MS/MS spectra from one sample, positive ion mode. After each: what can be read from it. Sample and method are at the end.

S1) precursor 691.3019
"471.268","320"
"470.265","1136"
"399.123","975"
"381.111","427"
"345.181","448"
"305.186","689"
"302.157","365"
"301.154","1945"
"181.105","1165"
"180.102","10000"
No annotation. Retention time: 196 s.

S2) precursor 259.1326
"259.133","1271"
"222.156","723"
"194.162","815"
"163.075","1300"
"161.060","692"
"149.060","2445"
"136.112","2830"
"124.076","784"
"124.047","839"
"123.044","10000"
Composition C16H19O3+; not identified further. Retention time: 190 s.
Peaks: 123.044 = C7H7O2+; 149.060 = C9H9O2+; 161.060 = C10H9O2+; 163.075 = C10H11O2+; 259.133 = C16H19O3+ (precursor)

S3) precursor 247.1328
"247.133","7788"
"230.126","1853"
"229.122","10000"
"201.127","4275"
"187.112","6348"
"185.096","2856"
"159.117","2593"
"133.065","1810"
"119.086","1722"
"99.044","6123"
Composition C15H19O3+; not identified further. Retention time: 206 s.
Peaks: 99.044 = C5H7O2+; 119.086 = C9H11+; 133.065 = C9H9O+; 159.117 = C12H15+; 185.096 = C13H13O+; 187.112 = C13H15O+; 201.127 = C14H17O+; 229.122 = C15H17O2+; 247.133 = C15H19O3+ (precursor)

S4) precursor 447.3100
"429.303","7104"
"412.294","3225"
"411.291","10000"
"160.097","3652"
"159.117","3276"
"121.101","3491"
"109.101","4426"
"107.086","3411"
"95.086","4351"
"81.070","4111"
Composition C27H43O5+; not identified further. Likely class: Steroids and steroid derivatives. Retention time: 205 s.
Peaks: 81.070 = C6H9+; 95.086 = C7H11+; 107.086 = C8H11+; 109.101 = C8H13+; 121.101 = C9H13+; 159.117 = C12H15+; 411.291 = C27H39O3+

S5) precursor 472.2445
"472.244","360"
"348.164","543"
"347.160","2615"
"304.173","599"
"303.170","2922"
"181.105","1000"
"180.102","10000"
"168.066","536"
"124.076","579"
Unknown. Retention time: 192 s.

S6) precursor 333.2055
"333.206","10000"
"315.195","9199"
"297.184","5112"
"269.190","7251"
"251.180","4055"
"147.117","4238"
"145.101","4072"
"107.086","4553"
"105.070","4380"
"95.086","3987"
Composition C20H29O4+; not identified further. Retention time: 192 s.
Peaks: 95.086 = C7H11+; 105.070 = C8H9+; 107.086 = C8H11+; 145.101 = C11H13+; 147.117 = C11H15+; 251.180 = C19H23+; 269.190 = C19H25O+; 297.184 = C20H25O2+; 315.195 = C20H27O3+; 333.206 = C20H29O4+ (precursor)

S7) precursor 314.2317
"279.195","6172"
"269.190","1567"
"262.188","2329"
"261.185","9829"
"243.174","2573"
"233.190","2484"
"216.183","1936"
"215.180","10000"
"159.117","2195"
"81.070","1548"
Composition C17H32NO4+; not identified further. Retention time: 195 s.
Peaks: 81.070 = C6H9+; 159.117 = C12H15+; 215.180 = C16H23+; 233.190 = C16H25O+; 243.174 = C17H23O+; 261.185 = C17H25O2+; 279.195 = C17H27O3+

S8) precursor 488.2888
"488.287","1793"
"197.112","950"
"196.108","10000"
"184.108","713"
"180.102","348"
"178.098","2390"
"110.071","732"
No confident match or formula. Retention time: 185 s.

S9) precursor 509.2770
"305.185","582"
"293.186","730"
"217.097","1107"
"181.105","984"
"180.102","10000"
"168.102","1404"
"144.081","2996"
Unassigned. Retention time: 199 s.

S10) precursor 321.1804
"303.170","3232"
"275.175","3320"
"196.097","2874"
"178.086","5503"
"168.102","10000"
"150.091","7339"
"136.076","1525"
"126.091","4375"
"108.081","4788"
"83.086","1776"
Likely formula C17H24N2O4 ([M+H]+, ion C17H25N2O4+). Retention time: 187 s.
Peaks: 83.086 = C6H11+; 108.081 = C7H10N+; 126.091 = C7H12NO+; 136.076 = C8H10NO+; 150.091 = C9H12NO+; 168.102 = C9H14NO2+; 178.086 = C10H12NO2+; 196.097 = C10H14NO3+; 275.175 = C16H23N2O2+; 303.170 = C17H23N2O3+

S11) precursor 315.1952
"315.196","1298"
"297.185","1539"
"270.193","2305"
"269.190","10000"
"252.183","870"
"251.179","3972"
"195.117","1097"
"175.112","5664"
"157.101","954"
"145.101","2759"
Composition C20H27O3+; not identified further. Retention time: 204 s.
Peaks: 145.101 = C11H13+; 157.101 = C12H13+; 175.112 = C12H15O+; 195.117 = C15H15+; 251.179 = C19H23+; 269.190 = C19H25O+; 297.185 = C20H25O2+; 315.196 = C20H27O3+ (precursor)

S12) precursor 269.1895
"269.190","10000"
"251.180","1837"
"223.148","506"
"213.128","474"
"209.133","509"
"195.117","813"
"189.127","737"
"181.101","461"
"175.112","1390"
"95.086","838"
Composition C19H25O+; not identified further. Retention time: 205 s.
Peaks: 95.086 = C7H11+; 175.112 = C12H15O+; 181.101 = C14H13+; 189.127 = C13H17O+; 195.117 = C15H15+; 209.133 = C16H17+; 213.128 = C15H17O+; 223.148 = C17H19+; 251.180 = C19H23+; 269.190 = C19H25O+ (precursor)

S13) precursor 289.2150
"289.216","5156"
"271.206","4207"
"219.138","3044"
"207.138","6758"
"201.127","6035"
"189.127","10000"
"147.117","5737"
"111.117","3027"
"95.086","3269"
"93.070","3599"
Composition C19H29O2+; not identified further. Retention time: 199 s.
Peaks: 93.070 = C7H9+; 95.086 = C7H11+; 111.117 = C8H15+; 147.117 = C11H15+; 189.127 = C13H17O+; 201.127 = C14H17O+; 207.138 = C13H19O2+; 219.138 = C14H19O2+; 271.206 = C19H27O+; 289.216 = C19H29O2+ (precursor)

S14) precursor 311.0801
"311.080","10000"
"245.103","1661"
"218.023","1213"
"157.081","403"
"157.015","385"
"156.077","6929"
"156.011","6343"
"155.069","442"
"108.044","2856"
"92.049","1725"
[M+H]+ of Sulfadimethoxine (C12H14N4O4S); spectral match. COc1cc(NS(=O)(=O)c2ccc(N)cc2)nc(OC)n1 Alternative with the same formula: Sulfadoxine (COc1ncnc(NS(=O)(=O)c2ccc(N)cc2)c1OC). Class: Benzene and substituted derivatives. Retention time: 187 s.
Peaks: 92.049 = C6H6N+; 108.044 = C6H6NO+; 156.011 = C6H6NO2S+; 156.077 = C6H10N3O2+; 218.023 = C6H8N3O4S+; 245.103 = C12H13N4O2+; 311.080 = C12H15N4O4S+ (precursor)

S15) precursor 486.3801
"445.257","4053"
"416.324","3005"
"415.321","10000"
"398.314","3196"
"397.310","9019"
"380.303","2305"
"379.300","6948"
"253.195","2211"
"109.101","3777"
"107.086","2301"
Likely formula C27H48O6 ([M+NH4]+, ion C27H52NO6+). Likely class: Steroids and steroid derivatives. Retention time: 207 s.
Peaks: 107.086 = C8H11+; 109.101 = C8H13+; 253.195 = C19H25+; 397.310 = C27H41O2+; 415.321 = C27H43O3+

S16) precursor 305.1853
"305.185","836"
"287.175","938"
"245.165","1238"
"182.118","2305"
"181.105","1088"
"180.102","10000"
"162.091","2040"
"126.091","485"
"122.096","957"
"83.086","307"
C17H25N2O3+ fits the precursor and fragments; [M+H]+ of C17H24N2O3. Structure not assigned. Retention time: 202 s.
Peaks: 122.096 = C8H12N+; 126.091 = C7H12NO+; 162.091 = C10H12NO+; 180.102 = C10H14NO2+; 182.118 = C10H16NO2+; 245.165 = C15H21N2O+; 287.175 = C17H23N2O2+; 305.185 = C17H25N2O3+ (precursor)

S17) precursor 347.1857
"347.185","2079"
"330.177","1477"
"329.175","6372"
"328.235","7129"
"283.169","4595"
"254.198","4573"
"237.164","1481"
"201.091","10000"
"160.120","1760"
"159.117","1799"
Composition C20H27O5+; not identified further. Retention time: 205 s.
Ranked candidates for C20H26O5 [M+H]+: 0.14 CC1CC2OC(=O)C3(C)CCCC(C)(C23)C12CC(=O)C1(C=COC1)O2; 0.03 CC1=C2C3OC34CCC3C(C)(C)C(O)CCC3(C)C4C3OC23OC1=O; 0.03 CC1C(=O)C23CC1CCC2C12COC4OCC(C)(CCC1OC3=O)C42; 0.80 something else
Peaks: 159.117 = C12H15+; 201.091 = C13H13O2+; 237.164 = C18H21+; 283.169 = C19H23O2+; 329.175 = C20H25O4+; 347.185 = C20H27O5+ (precursor)

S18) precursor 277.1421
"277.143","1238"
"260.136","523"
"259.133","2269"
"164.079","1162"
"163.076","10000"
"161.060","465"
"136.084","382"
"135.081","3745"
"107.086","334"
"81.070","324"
Composition C16H21O4+; not identified further. Retention time: 188 s.
Peaks: 135.081 = C9H11O+; 161.060 = C10H9O2+; 163.076 = C10H11O2+; 259.133 = C16H19O3+; 277.143 = C16H21O4+ (precursor)

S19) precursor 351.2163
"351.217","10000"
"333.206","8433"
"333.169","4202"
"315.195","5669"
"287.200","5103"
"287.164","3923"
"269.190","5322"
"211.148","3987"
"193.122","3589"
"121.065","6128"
Composition C20H31O5+; not identified further. Retention time: 188 s.
Peaks: 121.065 = C8H9O+; 193.122 = C12H17O2+; 269.190 = C19H25O+; 287.164 = C18H23O3+; 287.200 = C19H27O2+; 315.195 = C20H27O3+; 333.206 = C20H29O4+; 351.217 = C20H31O5+ (precursor)

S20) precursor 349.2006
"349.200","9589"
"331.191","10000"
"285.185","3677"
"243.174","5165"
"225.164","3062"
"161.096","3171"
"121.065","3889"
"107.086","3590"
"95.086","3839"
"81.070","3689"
Composition C20H29O5+; not identified further. Retention time: 178 s.
Peaks: 81.070 = C6H9+; 95.086 = C7H11+; 107.086 = C8H11+; 121.065 = C8H9O+; 161.096 = C11H13O+; 225.164 = C17H21+; 243.174 = C17H23O+; 285.185 = C19H25O2+; 331.191 = C20H27O4+; 349.200 = C20H29O5+ (precursor)

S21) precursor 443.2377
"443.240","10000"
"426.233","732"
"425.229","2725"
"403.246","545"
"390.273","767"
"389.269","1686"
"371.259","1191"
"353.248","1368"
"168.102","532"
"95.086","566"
Likely formula C24H36O6 ([M+Na]+, ion C24H36NaO6+). Retention time: 203 s.
Peaks: 95.086 = C7H11+; 425.229 = C24H34NaO5+; 443.240 = C24H36NaO6+ (precursor)

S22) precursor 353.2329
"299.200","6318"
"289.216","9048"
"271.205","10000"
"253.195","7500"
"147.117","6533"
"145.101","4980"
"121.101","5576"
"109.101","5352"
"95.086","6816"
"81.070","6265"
The ion is best explained as C20H33O5+. Retention time: 179 s.
Peaks: 81.070 = C6H9+; 95.086 = C7H11+; 109.101 = C8H13+; 121.101 = C9H13+; 145.101 = C11H13+; 147.117 = C11H15+; 253.195 = C19H25+; 271.205 = C19H27O+; 289.216 = C19H29O2+; 299.200 = C20H27O2+

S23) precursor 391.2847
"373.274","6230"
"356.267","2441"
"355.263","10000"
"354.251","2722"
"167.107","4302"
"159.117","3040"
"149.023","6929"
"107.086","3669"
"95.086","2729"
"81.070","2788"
Composition C24H39O4+; not identified further. Likely class: Steroids and steroid derivatives. Retention time: 209 s.
Peaks: 81.070 = C6H9+; 95.086 = C7H11+; 107.086 = C8H11+; 149.023 = C8H5O3+; 159.117 = C12H15+; 167.107 = C10H15O2+; 355.263 = C24H35O2+; 373.274 = C24H37O3+

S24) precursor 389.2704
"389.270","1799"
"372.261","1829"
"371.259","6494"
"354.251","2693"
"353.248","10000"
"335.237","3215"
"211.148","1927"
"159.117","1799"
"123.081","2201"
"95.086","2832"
Precursor ion composition C24H37O4+; no structure assigned. Retention time: 185 s.
Peaks: 95.086 = C7H11+; 123.081 = C8H11O+; 159.117 = C12H15+; 211.148 = C16H19+; 335.237 = C24H31O+; 353.248 = C24H33O2+; 371.259 = C24H35O3+; 389.270 = C24H37O4+ (precursor)

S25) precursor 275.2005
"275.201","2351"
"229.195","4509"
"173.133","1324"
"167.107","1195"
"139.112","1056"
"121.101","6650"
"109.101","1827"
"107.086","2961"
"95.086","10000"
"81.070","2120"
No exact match. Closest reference: 7-ethenyl-1,4a,7-trimethyl-3,4,4b,5,6,9,10,10a-octahydro-2H-phenanthrene-1-carboxylic acid, C=CC1(C)C=C2CCC3C(C)(C(=O)O)CCCC3(C)C2CC1 ([M+H]+ 303.2319), shifted by -28.0313 (-C2H4). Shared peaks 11, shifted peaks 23. Formula C18H26O2, [M+H]+. Treat the relationship as a lead only. Retention time: 181 s.
Peaks: 81.070 = C6H9+; 95.086 = C7H11+; 107.086 = C8H11+; 109.101 = C8H13+; 121.101 = C9H13+; 139.112 = C9H15O+; 167.107 = C10H15O2+; 173.133 = C13H17+; 229.195 = C17H25+; 275.201 = C18H27O2+ (precursor)

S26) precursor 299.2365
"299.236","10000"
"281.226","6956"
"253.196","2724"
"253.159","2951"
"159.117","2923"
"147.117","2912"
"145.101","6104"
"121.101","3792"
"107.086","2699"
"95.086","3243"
Composition C21H31O+; not identified further. Likely class: Steroids and steroid derivatives. Retention time: 207 s.
Peaks: 95.086 = C7H11+; 107.086 = C8H11+; 121.101 = C9H13+; 145.101 = C11H13+; 147.117 = C11H15+; 159.117 = C12H15+; 253.196 = C19H25+; 281.226 = C21H29+; 299.236 = C21H31O+ (precursor)

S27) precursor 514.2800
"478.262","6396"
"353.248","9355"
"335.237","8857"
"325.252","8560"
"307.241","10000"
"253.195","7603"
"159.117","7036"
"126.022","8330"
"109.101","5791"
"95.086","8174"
Likely formula C26H43NO7S ([M+H]+, ion C26H44NO7S+). Likely class: Steroids and steroid derivatives. Retention time: 195 s.
Ranked candidates for C26H43NO7S [M+H]+: 0.20 CC(=CCC(=O)NCCS(=O)(=O)O)C1CCC2C3C(O)C(O)C4CC(O)CCC4(C)C3CCC12C (in silico); 0.03 CC(C=CC(=O)NCCS(=O)(=O)O)C1CCC2C3C(O)CC4CC(O)CCC4(C)C3CC(O)C12C (in silico); 0.77 something else
Peaks: 95.086 = C7H11+; 109.101 = C8H13+; 126.022 = C2H8NO3S+; 159.117 = C12H15+; 253.195 = C19H25+; 307.241 = C23H31+; 325.252 = C23H33O+; 335.237 = C24H31O+; 353.248 = C24H33O2+; 478.262 = C26H40NO5S+

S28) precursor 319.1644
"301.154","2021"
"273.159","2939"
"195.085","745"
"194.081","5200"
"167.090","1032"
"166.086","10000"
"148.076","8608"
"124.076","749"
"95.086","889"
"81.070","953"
Likely formula C17H22N2O4 ([M+H]+, ion C17H23N2O4+). Retention time: 180 s.
Peaks: 81.070 = C6H9+; 95.086 = C7H11+; 124.076 = C7H10NO+; 148.076 = C9H10NO+; 166.086 = C9H12NO2+; 194.081 = C10H12NO3+; 273.159 = C16H21N2O2+; 301.154 = C17H21N2O3+

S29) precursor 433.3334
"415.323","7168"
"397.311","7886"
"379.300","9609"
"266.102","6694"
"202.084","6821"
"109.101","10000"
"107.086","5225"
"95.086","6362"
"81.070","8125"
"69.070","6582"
Composition C27H45O4+; not identified further. Likely class: Steroids and steroid derivatives. Retention time: 206 s.
Peaks: 69.070 = C5H9+; 81.070 = C6H9+; 95.086 = C7H11+; 107.086 = C8H11+; 109.101 = C8H13+; 379.300 = C27H39O+; 397.311 = C27H41O2+; 415.323 = C27H43O3+

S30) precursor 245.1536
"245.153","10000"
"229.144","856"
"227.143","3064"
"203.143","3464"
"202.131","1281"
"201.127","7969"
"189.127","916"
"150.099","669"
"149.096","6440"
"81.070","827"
Composition C16H21O2+; not identified further. Likely class: Benzopyrans. Retention time: 208 s.
Peaks: 81.070 = C6H9+; 149.096 = C10H13O+; 189.127 = C13H17O+; 201.127 = C14H17O+; 203.143 = C14H19O+; 227.143 = C16H19O+; 245.153 = C16H21O2+ (precursor)

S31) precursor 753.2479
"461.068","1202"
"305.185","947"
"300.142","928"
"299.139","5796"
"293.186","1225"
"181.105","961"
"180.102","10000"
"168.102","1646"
Unassigned. Retention time: 193 s.

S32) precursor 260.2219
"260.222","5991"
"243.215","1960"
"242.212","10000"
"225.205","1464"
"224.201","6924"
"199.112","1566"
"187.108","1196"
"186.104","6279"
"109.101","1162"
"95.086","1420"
Likely formula C14H29NO3 ([M+H]+, ion C14H30NO3+). Likely class: Fatty Acyls. Retention time: 180 s.
Peaks: 95.086 = C7H11+; 109.101 = C8H13+; 224.201 = C14H26NO+; 242.212 = C14H28NO2+; 260.222 = C14H30NO3+ (precursor)

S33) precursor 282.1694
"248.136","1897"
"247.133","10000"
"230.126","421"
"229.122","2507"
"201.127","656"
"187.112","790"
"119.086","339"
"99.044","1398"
Likely formula C15H20O4 ([M+NH4]+, ion C15H24NO4+). Retention time: 206 s.
Peaks: 99.044 = C5H7O2+; 187.112 = C13H15O+; 201.127 = C14H17O+; 229.122 = C15H17O2+; 247.133 = C15H19O3+

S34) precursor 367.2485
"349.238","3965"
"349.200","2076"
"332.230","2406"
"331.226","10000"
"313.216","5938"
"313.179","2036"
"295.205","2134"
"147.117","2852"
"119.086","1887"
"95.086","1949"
Composition C21H35O5+; not identified further. Likely class: Steroids and steroid derivatives. Retention time: 177 s.
Peaks: 95.086 = C7H11+; 119.086 = C9H11+; 147.117 = C11H15+; 295.205 = C21H27O+; 313.216 = C21H29O2+; 331.226 = C21H31O3+; 349.238 = C21H33O4+

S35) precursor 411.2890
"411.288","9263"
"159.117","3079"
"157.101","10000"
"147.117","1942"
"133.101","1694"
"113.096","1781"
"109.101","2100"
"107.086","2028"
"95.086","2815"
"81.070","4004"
Composition C27H39O3+; not identified further. Retention time: 206 s.
Peaks: 81.070 = C6H9+; 95.086 = C7H11+; 107.086 = C8H11+; 109.101 = C8H13+; 113.096 = C7H13O+; 133.101 = C10H13+; 147.117 = C11H15+; 157.101 = C12H13+; 159.117 = C12H15+; 411.288 = C27H39O3+ (precursor)

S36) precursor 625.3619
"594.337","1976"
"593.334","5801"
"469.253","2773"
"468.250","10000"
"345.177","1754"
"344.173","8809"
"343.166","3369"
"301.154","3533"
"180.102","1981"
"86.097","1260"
Likely formula C34H48N4O7 ([M+H]+, ion C34H49N4O7+). Likely class: Tetrapyrroles and derivatives. Retention time: 195 s.
Peaks: 86.097 = C5H12N+; 180.102 = C10H14NO2+; 301.154 = C17H21N2O3+; 343.166 = C19H23N2O4+; 344.173 = C19H24N2O4+•; 468.250 = C26H34N3O5+; 593.334 = C33H45N4O6+

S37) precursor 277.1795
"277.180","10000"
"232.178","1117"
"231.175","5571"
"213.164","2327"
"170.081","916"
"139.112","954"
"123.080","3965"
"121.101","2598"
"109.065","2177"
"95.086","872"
Composition C17H25O3+; not identified further. Retention time: 195 s.
Peaks: 95.086 = C7H11+; 109.065 = C7H9O+; 121.101 = C9H13+; 123.080 = C8H11O+; 139.112 = C9H15O+; 213.164 = C16H21+; 231.175 = C16H23O+; 277.180 = C17H25O3+ (precursor)

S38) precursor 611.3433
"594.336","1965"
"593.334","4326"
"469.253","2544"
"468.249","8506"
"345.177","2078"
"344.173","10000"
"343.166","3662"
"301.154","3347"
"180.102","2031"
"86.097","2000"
Likely formula C33H46N4O7 ([M+H]+, ion C33H47N4O7+). Likely class: Tetrapyrroles and derivatives. Retention time: 187 s.
Peaks: 86.097 = C5H12N+; 180.102 = C10H14NO2+; 301.154 = C17H21N2O3+; 343.166 = C19H23N2O4+; 344.173 = C19H24N2O4+•; 468.249 = C26H34N3O5+; 593.334 = C33H45N4O6+

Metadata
Organism or sample type: Rattus norvegicus
Acquired on: Q Exactive
Study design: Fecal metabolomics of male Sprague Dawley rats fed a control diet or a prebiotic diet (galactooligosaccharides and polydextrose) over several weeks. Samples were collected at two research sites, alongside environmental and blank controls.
Sample: material: feces
Data set: ONR RatStudy
MassIVE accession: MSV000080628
